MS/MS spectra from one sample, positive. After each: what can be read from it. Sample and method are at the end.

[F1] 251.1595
# 50-100%
72.0810 [C4H10N+]
# 15-50%
198.1122 [C10H16NO3+ (loss of 2 H2O + NH3)], 215.1388 [C10H19N2O3+ (loss of 2 H2O)], 216.1230 [C10H18NO4+ (loss of H2O + NH3)], 240.9268, 251.1596 [C10H23N2O5+ precursor]
# 4-15%
70.0654 [C4H8N+], 84.0808 [C5H10N+], 89.1071 [C4H13N2+], 114.8931, 131.0003, 145.0160, 149.0109, 191.0212, 232.1180, 233.1492 [C10H21N2O4+ (loss of H2O)], 234.1331 [C10H20NO5+ (loss of NH3)]
ID: Likely formula C10H22N2O5 ([M+H]+, ion C10H23N2O5+). Likely class: Organooxygen compounds. Estimated probability 0.97. It comes off at 14 s.
Possible structures for C10H22N2O5 [M+H]+ (probability): 0.05 NCCCCNCC(=O)C(O)C(O)C(O)CO (in silico); 0.04 NCCCCNC1C(O)OC(CO)C(O)C1O (in silico); 0.04 NCCCCNCC1(O)OC(CO)C(O)C1O (in silico); 0.03 NCCCCNC(C=O)C(O)C(O)C(O)CO (in silico); 0.84 none of these

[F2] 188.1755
# 50-100%
72.0810 [C4H10N+], 100.0755 [C5H10NO+ (loss of C4H12N2)]
# 15-50%
88.0756 [C4H10NO+], 101.0596, 152.1068, 170.0633, 170.1173, 171.1489 [C9H19N2O+ (loss of NH3)], 184.0122, 188.1753 [C9H22N3O+ precursor]
# 4-15%
55.0547 [C4H7+], 70.0653 [C4H8N+], 83.0492 [C5H7O+], 84.0808 [C5H10N+], 114.0911 [C6H12NO+ (loss of C3H10N2)], 117.1021 [C5H13N2O+ (loss of C4H9N)], 128.0703, 166.0017
ID: Likely formula C9H21N3O ([M+H]+, ion C9H22N3O+). Likely class: Carboximidic acids and derivatives. Estimated probability 0.97. It comes off at 15 s.
Possible structures for C9H21N3O [M+H]+ (probability): 0.28 N1-Acetylspermidine, CC(=O)NCCCNCCCCN; 0.72 none of these

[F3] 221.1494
# 50-100%
72.0810 [C4H10N+]
# 15-50%
149.0118, 186.1123 [C9H16NO3+ (loss of H2O + NH3)], 204.1229 [C9H18NO4+ (loss of NH3)]
# 4-15%
56.9652, 70.0654 [C4H8N+], 74.0602 [C3H8NO+], 84.0808 [C5H10N+], 131.0011, 144.1018 [C7H14NO2+ (loss of C2H7NO2)], 168.1018 [C9H14NO2+ (loss of 2 H2O + NH3)], 185.1283 [C9H17N2O2+ (loss of 2 H2O)], 203.1390 [C9H19N2O3+ (loss of H2O)], 221.1493 [C9H21N2O4+ precursor]
ID: Likely formula C9H20N2O4 ([M+H]+, ion C9H21N2O4+). Likely class: Organooxygen compounds. Estimated probability 0.96. It comes off at 18 s.
Possible structures for C9H20N2O4 [M+H]+ (probability): 0.18 NCCCCNCC(=O)C(O)C(O)CO (in silico); 0.07 2-(4-aminobutylamino)oxane-3,4,5-triol, NCCCCNC1OCC(O)C(O)C1O; 0.75 none of these

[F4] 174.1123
# 50-100%
84.9597, 87.0440 [C4H7O2+ (loss of C4H9NO)], 128.0704 [C6H10NO2+ (loss of C2H6O)], 156.1018 [C8H14NO2+ (loss of H2O)], 174.1122 [C8H16NO3+ precursor]
# 15-50%
56.9652, 60.0560, 70.0653 [C4H8N+], 82.0652 [C5H8N+ (loss of C3H8O3)], 86.0600 [C4H8NO+ (loss of C4H8O2)], 88.0756 [C4H10NO+ (loss of C4H6O2)], 100.9909, 110.0963 [C7H12N+ (loss of CH2O2 + H2O)], 116.0704 [C5H10NO2+ (loss of C3H6O)], 119.0014, 128.1068 [C7H14NO+ (loss of CH2O2)], 138.0911 [C8H12NO+ (loss of 2 H2O)], 165.0069
ID: Likely formula C8H15NO3 ([M+H]+, ion C8H16NO3+). Estimated probability 0.91. It comes off at 18 s.
Possible structures for C8H15NO3 [M+H]+ (probability): 0.10 swainsonine, OC1CN2CCCC(O)C2C1O; 0.90 none of these

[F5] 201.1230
# 50-100%
123.0915 [C7H11N2+ (loss of C2H6O3)], 183.1125 [C9H15N2O2+ (loss of H2O)]
# 15-50%
201.1226 [C9H17N2O3+ precursor]
# 4-15%
70.0653 [C4H8N+], 72.0810 [C4H10N+], 84.0808 [C5H10N+], 86.0964 [C5H12N+], 98.0963 [C6H12N+], 114.0912 [C6H12NO+ (loss of C3H5NO2)], 128.9855, 146.9960, 165.1021 [C9H13N2O+ (loss of 2 H2O)], 184.0962 [C9H14NO3+ (loss of NH3)]
ID: The ion is C9H17N2O3+. Estimated probability 1.00. It comes off at 21 s.
Possible structures for C9H16N2O3 [M+H]+ (probability): 0.13 4-amino-5-oxo-5-pyrrolidin-1-ylpentanoic acid, NC(CCC(=O)O)C(=O)N1CCCC1; 0.87 none of these

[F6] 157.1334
# 50-100%
86.0838, 139.1227 [C8H15N2+ (loss of H2O)], 140.1068 [C8H14NO+ (loss of NH3)], 157.1334 [C8H17N2O+ precursor]
# 15-50%
70.0653 [C4H8N+ (loss of C4H9NO)], 72.0810 [C4H10N+ (loss of C4H7NO)], 86.0600 [C4H8NO+ (loss of C4H9N)], 96.0806 [C6H10N+ (loss of C2H7NO)], 98.0963 [C6H12N+ (loss of C2H5NO)], 114.0912 [C6H12NO+ (loss of C2H5N)], 122.0962 [C8H12N+ (loss of H2O + NH3)], 124.0994
# 4-15%
85.0759 [C4H9N2+ (loss of C4H8O)], 88.0756 [C4H10NO+ (loss of C4H7N)], 98.0598 [C5H8NO+ (loss of C3H9N)], 110.0711, 112.0757 [C6H10NO+ (loss of C2H7N)], 112.1121 [C7H14N+ (loss of CH3NO)]
ID: The ion is C8H17N2O+. Estimated probability 0.99. It comes off at 24 s.

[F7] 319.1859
# 50-100%
140.1068 [C8H14NO+], 283.1646 [C14H23N2O4+ (loss of 2 H2O)], 319.1863 [C14H27N2O6+ precursor]
# 15-50%
70.0654 [C4H8N+], 72.0809 [C4H10N+], 84.0808 [C5H10N+], 86.0963 [C5H12N+], 112.0755 [C6H10NO+], 154.0861 [C8H12NO2+], 157.1333 [C8H17N2O+], 172.0969 [C8H14NO3+], 190.1074 [C8H16NO4+], 214.1074 [C10H16NO4+], 301.1755 [C14H25N2O5+ (loss of H2O)]
# 4-15%
84.0444 [C4H6NO+], 96.0807 [C6H10N+], 100.0756 [C5H10NO+], 260.1031
ID: Best ion formula, uncertain: C14H27N2O6+. Estimated probability 0.79. It comes off at 24 s.

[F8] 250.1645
# 50-100%
232.1539 [C11H22NO4+ (loss of H2O)]
# 4-15%
100.1120 [C6H14N+], 176.0914 [C7H14NO4+ (loss of C4H10O)], 214.1432 [C11H20NO3+ (loss of 2 H2O)], 232.1195, 233.1571, 250.1651 [C11H24NO5+ precursor]
ID: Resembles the [M+H]+ spectrum of *NC(C=O)C(O)C(O)C(O)CO with * = one 10:1 alkyl chain (m/z 318.2275); the precursor differs by -C5H8. Likely C11H23NO5, observed as [M+H]+. The link is tentative. It comes off at 27 s.

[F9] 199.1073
# 50-100%
139.0863 [C7H11N2O+ (loss of C2H4O2)], 199.1073 [C9H15N2O3+ precursor]
# 15-50%
72.0810 [C4H10N+], 135.0914 [C8H11N2+ (loss of CH2O2 + H2O)], 138.0786 [C7H10N2O+•], 151.0864 [C8H11N2O+ (loss of CH4O2)], 163.0863 [C9H11N2O+ (loss of 2 H2O)], 181.0969 [C9H13N2O2+ (loss of H2O)]
# 4-15%
70.0653 [C4H8N+], 94.0650 [C6H8N+], 111.0915 [C6H11N2+ (loss of C3H4O3)], 124.0756 [C7H10NO+ (loss of C2H5NO2)], 170.0811 [C8H12NO3+ (loss of CH3N)], 181.1328
# 0-4%
74.0966 [C4H12N+], 86.0965 [C5H12N+], 114.0548 [C5H8NO2+ (loss of C4H7NO)], 122.0834
ID: Likely formula C9H14N2O3 ([M+H]+, ion C9H15N2O3+). Estimated probability 0.77. It comes off at 28 s.

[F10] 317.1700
# 50-100%
86.0964 [C5H12N+], 317.1705 [C14H25N2O6+ precursor]
# 15-50%
70.0653 [C4H8N+], 72.0810 [C4H10N+], 84.0808 [C5H10N+], 129.1014 [C6H13N2O+], 156.1377 [C9H18NO+], 239.1384 [C12H19N2O3+ (loss of C2H6O3)], 251.1377 [C13H19N2O3+ (loss of CH6O3)], 263.1386 [C14H19N2O3+ (loss of 3 H2O)], 269.1493 [C13H21N2O4+ (loss of CH4O2)], 281.1488 [C14H21N2O4+ (loss of 2 H2O)], 299.1588 [C14H23N2O5+ (loss of H2O)]
# 4-15%
130.0863 [C6H12NO2+], 142.1229 [C8H16NO+], 185.1653 [C10H21N2O+], 233.1286 [C13H17N2O2+ (loss of CH8O4)], 235.1438 [C13H19N2O2+ (loss of CH6O4)]
ID: Likely formula C14H24N2O6 ([M+H]+, ion C14H25N2O6+). Estimated probability 0.82. It comes off at 29 s.
Possible structures for C14H24N2O6 [M+H]+ (probability): 0.09 CC(c1cnc(C(C)C(O)C(O)CO)cn1)C(O)C(O)CO; 0.05 CC(C(O)CO)C(O)c1cnc(C(O)C(C)C(O)CO)cn1; 0.04 CC(C)CC(NC(=O)C(=O)NC(CC(C)C)C(=O)O)C(=O)O; 0.82 none of these

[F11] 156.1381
# 50-100%
156.1381 [C9H18NO+ precursor]
# 15-50%
70.0653 [C4H8N+ (loss of C5H10O)], 85.0886, 86.0963 [C5H12N+ (loss of C4H6O)], 100.0755 [C5H10NO+ (loss of C4H8)], 110.0711, 137.1070
# 4-15%
69.0701 [C5H9+ (loss of C4H9NO)], 72.0810 [C4H10N+ (loss of C5H8O)], 82.0651 [C5H8N+ (loss of C4H10O)], 84.0808 [C5H10N+ (loss of C4H8O)], 88.0756 [C4H10NO+ (loss of C5H8)], 96.0806 [C6H10N+ (loss of C3H8O)], 114.0911 [C6H12NO+ (loss of C3H6)], 138.0549, 138.1272 [C9H16N+ (loss of H2O)], 139.1225, 140.1070 [C8H14NO+ (loss of CH4)]
ID: The ion is C9H18NO+. Estimated probability 0.96. It comes off at 30 s.

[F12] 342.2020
# 50-100%
110.0711 [C5H8N3+], 342.2025 [C16H28N3O5+ precursor]
# 15-50%
156.0769 [C6H10N3O2+], 296.1966 [C15H26N3O3+ (loss of CH2O2)]
# 4-15%
70.0655 [C4H8N+], 86.0965 [C5H12N+], 95.0601 [C5H7N2+], 99.0646, 100.9585, 166.7952, 247.1379
ID: Likely formula C16H27N3O5 ([M+H]+, ion C16H28N3O5+). Estimated probability 0.86. It comes off at 40 s.
Possible structures for C16H27N3O5 [M+H]+ (probability): 0.16 O=C(CC(O)CCCCCCCO)NC(Cc1cnc[nH]1)C(=O)O (in silico); 0.84 none of these

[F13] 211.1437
# 50-100%
211.1439 [C11H19N2O2+ precursor]
# 15-50%
111.0916 [C6H11N2+], 137.1071 [C8H13N2+ (loss of C3H6O2)]
# 4-15%
165.1022 [C9H13N2O+ (loss of C2H6O)], 193.9300
# 0-4%
55.0549 [C4H7+], 83.0489 [C5H7O+], 84.9594, 89.0417, 101.0594 [C5H9O2+], 116.0614, 126.0617, 136.0987, 166.0500, 184.0965
ID: The ion is C11H19N2O2+. Estimated probability 0.97. It comes off at 57 s.

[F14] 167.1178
# 50-100%
167.1176 [C9H15N2O+ precursor]
# 15-50%
120.0805 [C8H10N+ (loss of CH5NO)], 137.1074 [C8H13N2+ (loss of CH2O)], 149.1071 [C9H13N2+ (loss of H2O)]
# 4-15%
84.9596
# 0-4%
116.9659, 121.0842, 125.0711 [C6H9N2O+ (loss of C3H6)], 143.9664, 150.1103
ID: The ion is C9H15N2O+. Estimated probability 0.99. It comes off at 61 s.

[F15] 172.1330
# 50-100%
109.1010 [C8H13+ (loss of CH5NO2)], 154.1225 [C9H16NO+ (loss of H2O)]
# 15-50%
56.0499 [C3H6N+], 67.0545 [C5H7+], 69.0701 [C5H9+], 72.0446 [C3H6NO+], 89.0709, 148.9772, 172.1330 [C9H18NO2+ precursor]
# 4-15%
83.0854 [C6H11+ (loss of C3H7NO2)], 84.0808 [C5H10N+ (loss of C4H8O2)], 95.0855 [C7H11+ (loss of C2H7NO2)], 107.9506, 130.9664, 137.0956 [C9H13O+ (loss of H2O + NH3)], 154.9420, 155.1264
ID: The ion is C9H18NO2+. Estimated probability 1.00. It comes off at 67 s.

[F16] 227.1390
# 50-100%
86.0965 [C5H12N+], 167.1176 [C9H15N2O+ (loss of C2H4O2)], 179.1179 [C10H15N2O+ (loss of CH4O2)], 191.1180 [C11H15N2O+ (loss of 2 H2O)], 209.1284 [C11H17N2O2+ (loss of H2O)], 227.1389 [C11H19N2O3+ precursor]
# 15-50%
163.1231 [C10H15N2+ (loss of CH2O2 + H2O)], 166.1109
# 4-15%
122.0961 [C8H12N+], 150.1146 [C9H14N2+•], 191.0895, 203.9383
# 0-4%
53.0471, 56.0767
ID: Best ion formula, uncertain: C11H19N2O3+. Estimated probability 0.75. It comes off at 71 s.

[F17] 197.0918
# 50-100%
167.0813 [C8H11N2O2+ (loss of CH2O)]
# 15-50%
125.0709 [C6H9N2O+ (loss of C3H4O2)], 134.0966, 151.0871 [C8H11N2O+ (loss of CH2O2)], 179.0819 [C9H11N2O2+ (loss of H2O)], 197.0926 [C9H13N2O3+ precursor]
# 4-15%
84.0811 [C5H10N+], 109.0763 [C6H9N2+ (loss of C3H4O3)], 110.0842, 123.0918 [C7H11N2+ (loss of C2H2O3)], 179.1186
ID: The ion is C9H13N2O3+. Estimated probability 0.97. It comes off at 74 s.

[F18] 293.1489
# 50-100%
144.0806 [C10H10N+]
# 15-50%
185.1075 [C12H13N2+]
# 4-15%
188.0704 [C11H10NO2+], 198.2538, 218.0845, 258.1117 [C15H16NO3+ (loss of H2O + NH3)], 275.1383 [C15H19N2O3+ (loss of H2O)], 293.1516 [C15H21N2O4+ precursor]
ID: Likely formula C15H20N2O4 ([M+H]+, ion C15H21N2O4+). Estimated probability 0.80. It comes off at 90 s.
Possible structures for C15H20N2O4 [M+H]+ (probability): 0.08 2-[2-(1H-indol-3-yl)ethylamino]oxane-3,4,5-triol, OC1COC(NCCc2c[nH]c3ccccc23)C(O)C1O; 0.08 OCC(O)C(O)C(O)C1NCCc2c1[nH]c1ccccc21 (in silico); 0.84 none of these

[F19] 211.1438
# 50-100%
151.1228 [C9H15N2+ (loss of C2H4O2)], 193.1328 [C11H17N2O+ (loss of H2O)], 211.1438 [C11H19N2O2+ precursor]
# 4-15%
53.0584, 55.9599, 85.0945, 88.8763, 149.1064 [C9H13N2+ (loss of C2H6O2)]
ID: Likely formula C11H18N2O2 ([M+H]+, ion C11H19N2O2+). Estimated probability 0.95. It comes off at 111 s.

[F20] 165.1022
# 50-100%
165.1022 [C9H13N2O+ precursor]
# 15-50%
136.0994 [C8H12N2+•], 137.1072 [C8H13N2+ (loss of CO)]
# 4-15%
80.0497 [C5H6N+ (loss of C4H7NO)], 120.0807 [C8H10N+ (loss of CH3NO)], 122.0837 [C7H10N2+•], 135.0916 [C8H11N2+ (loss of CH2O)], 139.0863 [C7H11N2O+ (loss of C2H2)], 142.9670, 147.0913 [C9H11N2+ (loss of H2O)]
# 0-4%
123.0915 [C7H11N2+ (loss of C2H2O)]
ID: The ion is C9H13N2O+. Estimated probability 0.99. It comes off at 141 s.

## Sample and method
Organism: Mus musculus
Acquired on: Q Exactive
Method: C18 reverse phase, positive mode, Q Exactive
Strain: C57BL/6N
Extract: methanol-water (1:1)
Treatment: BBS (control)
Sleep: sleep deprivation
Time: surgery
Latitude and longitude as deposited: 42.06 N, 87.67 W
Material: stool
Dataset: ONR Primary - Stool
